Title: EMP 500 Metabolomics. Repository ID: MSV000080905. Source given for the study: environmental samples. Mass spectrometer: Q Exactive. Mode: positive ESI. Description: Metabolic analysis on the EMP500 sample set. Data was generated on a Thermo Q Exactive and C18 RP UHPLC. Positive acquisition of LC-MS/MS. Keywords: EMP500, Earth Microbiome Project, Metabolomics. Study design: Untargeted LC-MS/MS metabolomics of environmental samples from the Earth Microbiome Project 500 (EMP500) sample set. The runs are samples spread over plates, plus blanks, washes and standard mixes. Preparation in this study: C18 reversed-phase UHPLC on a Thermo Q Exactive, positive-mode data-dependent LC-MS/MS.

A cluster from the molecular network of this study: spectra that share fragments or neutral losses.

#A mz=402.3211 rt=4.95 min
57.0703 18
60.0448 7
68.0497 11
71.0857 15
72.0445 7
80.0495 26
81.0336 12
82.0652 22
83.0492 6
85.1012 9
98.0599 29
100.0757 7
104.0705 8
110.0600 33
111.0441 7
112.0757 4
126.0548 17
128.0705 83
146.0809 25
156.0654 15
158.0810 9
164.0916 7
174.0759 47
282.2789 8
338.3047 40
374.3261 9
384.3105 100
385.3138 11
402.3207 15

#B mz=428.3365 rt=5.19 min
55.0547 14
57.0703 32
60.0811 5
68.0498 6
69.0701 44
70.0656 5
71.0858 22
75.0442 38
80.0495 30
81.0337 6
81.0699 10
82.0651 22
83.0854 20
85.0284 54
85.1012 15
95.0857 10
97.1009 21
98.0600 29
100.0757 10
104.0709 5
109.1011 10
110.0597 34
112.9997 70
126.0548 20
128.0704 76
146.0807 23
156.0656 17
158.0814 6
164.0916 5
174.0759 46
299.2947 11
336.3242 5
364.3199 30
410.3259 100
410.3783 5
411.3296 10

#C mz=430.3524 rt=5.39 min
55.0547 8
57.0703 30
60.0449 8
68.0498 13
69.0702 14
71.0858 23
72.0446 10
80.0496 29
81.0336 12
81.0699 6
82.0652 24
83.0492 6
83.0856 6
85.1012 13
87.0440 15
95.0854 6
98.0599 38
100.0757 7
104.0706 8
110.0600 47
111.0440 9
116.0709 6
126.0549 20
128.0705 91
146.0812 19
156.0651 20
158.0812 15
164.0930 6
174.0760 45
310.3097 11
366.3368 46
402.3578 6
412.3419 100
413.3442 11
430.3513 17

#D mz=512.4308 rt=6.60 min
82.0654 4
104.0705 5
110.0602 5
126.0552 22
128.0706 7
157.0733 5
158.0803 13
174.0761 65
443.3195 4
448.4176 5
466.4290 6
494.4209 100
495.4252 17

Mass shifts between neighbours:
C vs B: delta m/z 2.0159, +H2
B vs A: delta m/z 26.0154, +C2H2
D vs A: delta m/z 110.1098, +C8H14

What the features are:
B: Lipid: CAR 17:1;O (C24H45NO5, [M+H]+).
C: Fragment formulas: 412.3419 C24H46NO4+, 128.0705 C6H10NO2+. Ion C24H48NO5+, likely [M+H]+ of C24H47NO5; structure open. (p = 0.91)
A: Ion C22H44NO5+, likely [M+H]+ of C22H43NO5; structure open.
D: Fragments: 494.4209 C30H56NO4+, 174.0761 C7H12NO4+. Ion formula probably C30H58NO5+. (p = 0.70)
